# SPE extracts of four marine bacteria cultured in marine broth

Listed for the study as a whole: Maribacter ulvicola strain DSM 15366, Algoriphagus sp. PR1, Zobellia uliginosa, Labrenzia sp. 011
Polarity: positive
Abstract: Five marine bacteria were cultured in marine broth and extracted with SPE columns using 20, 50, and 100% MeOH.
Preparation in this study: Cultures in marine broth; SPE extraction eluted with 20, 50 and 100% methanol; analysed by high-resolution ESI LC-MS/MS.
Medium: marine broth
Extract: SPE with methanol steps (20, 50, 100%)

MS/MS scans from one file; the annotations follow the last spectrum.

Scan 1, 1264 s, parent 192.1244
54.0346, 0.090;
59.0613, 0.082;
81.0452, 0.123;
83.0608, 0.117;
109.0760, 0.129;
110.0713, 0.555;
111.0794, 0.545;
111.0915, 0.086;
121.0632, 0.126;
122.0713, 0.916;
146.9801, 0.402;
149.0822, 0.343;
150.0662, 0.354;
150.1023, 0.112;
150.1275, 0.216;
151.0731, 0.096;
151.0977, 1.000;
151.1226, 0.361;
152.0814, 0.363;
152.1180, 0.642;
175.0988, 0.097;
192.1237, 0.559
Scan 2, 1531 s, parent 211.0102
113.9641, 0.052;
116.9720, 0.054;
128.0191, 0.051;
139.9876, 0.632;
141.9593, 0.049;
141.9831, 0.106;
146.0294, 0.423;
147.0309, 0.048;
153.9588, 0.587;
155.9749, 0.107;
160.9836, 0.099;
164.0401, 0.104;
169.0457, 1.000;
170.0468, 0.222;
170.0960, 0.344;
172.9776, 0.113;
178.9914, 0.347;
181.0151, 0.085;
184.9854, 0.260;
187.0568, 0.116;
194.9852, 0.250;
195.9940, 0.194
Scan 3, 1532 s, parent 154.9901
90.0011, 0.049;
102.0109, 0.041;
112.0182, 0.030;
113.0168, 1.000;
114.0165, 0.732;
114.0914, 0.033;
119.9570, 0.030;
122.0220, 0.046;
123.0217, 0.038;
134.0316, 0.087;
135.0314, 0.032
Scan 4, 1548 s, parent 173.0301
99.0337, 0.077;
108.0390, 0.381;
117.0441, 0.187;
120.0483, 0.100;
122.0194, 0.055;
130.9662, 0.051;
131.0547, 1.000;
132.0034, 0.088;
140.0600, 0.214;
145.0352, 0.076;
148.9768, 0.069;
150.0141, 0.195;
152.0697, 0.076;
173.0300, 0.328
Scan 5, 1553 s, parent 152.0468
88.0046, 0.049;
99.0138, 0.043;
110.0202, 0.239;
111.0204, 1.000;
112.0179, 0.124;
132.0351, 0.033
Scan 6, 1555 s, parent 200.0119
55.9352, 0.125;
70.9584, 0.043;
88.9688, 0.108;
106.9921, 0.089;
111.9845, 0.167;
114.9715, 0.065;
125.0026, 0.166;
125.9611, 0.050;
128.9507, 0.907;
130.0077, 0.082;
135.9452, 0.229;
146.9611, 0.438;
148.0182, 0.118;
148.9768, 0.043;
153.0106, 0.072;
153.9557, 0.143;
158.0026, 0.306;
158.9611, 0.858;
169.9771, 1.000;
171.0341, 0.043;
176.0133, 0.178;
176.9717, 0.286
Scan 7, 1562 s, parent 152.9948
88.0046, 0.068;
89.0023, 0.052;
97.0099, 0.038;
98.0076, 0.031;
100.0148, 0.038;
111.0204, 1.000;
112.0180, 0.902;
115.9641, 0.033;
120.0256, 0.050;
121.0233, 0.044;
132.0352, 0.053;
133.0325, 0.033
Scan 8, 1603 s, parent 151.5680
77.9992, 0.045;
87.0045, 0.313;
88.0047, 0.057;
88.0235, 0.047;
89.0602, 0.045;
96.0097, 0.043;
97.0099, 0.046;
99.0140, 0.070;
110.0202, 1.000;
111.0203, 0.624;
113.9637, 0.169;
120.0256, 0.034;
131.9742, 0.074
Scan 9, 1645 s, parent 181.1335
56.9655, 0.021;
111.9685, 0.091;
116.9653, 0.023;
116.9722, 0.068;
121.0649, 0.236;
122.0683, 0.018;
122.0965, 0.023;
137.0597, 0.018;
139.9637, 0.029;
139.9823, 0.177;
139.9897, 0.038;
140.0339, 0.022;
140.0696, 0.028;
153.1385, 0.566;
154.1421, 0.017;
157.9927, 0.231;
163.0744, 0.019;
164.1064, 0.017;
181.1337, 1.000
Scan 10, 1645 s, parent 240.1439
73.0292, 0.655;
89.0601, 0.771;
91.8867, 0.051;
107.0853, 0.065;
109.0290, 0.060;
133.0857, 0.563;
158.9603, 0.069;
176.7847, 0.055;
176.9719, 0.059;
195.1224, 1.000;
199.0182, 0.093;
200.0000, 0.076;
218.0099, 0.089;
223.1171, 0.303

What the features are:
1 (192.1244): Ion formula C9H14N5+; adduct and structure open.
Peak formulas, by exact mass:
- 54.0346 C3H4N+
- 59.0613 C2H7N2+
- 81.0452 C4H5N2+
- 83.0608 C4H7N2+
- 109.0760 C6H9N2+ loss of C3H5N3
- 110.0713 C5H8N3+ loss of C4H6N2
- 111.0915 C6H11N2+ loss of C3H3N3
- 121.0632 C6H7N3+•
- 122.0713 C6H8N3+ loss of C3H6N2
- 149.0822 C7H9N4+ loss of C2H5N
- 150.1023 C8H12N3+ loss of CH2N2
- 151.0977 C7H11N4+ loss of C2H3N
- 152.1180 C8H14N3+ loss of CN2
- 192.1237 C9H14N5+ (precursor)
2 (211.0102): No annotation.
3 (154.9901): Unknown.
4 (173.0301): Unassigned.
5 (152.0468): Not annotated.
6 (200.0119): Unknown.
7 (152.9948): Not annotated.
8 (151.5680): No confident match or formula.
9 (181.1335): Ion formula C10H17N2O+; adduct and structure open.
Peak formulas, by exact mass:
- 121.0649 C8H9O+ loss of C2H8N2
- 153.1385 C9H17N2+ loss of CO
- 181.1337 C10H17N2O+ (precursor)
10 (240.1439): Ion formula C9H22NO6+; adduct and structure open.
Peak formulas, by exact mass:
- 73.0292 C3H5O2+
- 89.0601 C4H9O2+
- 107.0853 C8H11+
- 109.0290 C6H5O2+
- 133.0857 C6H13O3+
- 195.1224 C8H19O5+ loss of CH3NO
- 223.1171 C9H19O6+ loss of NH3
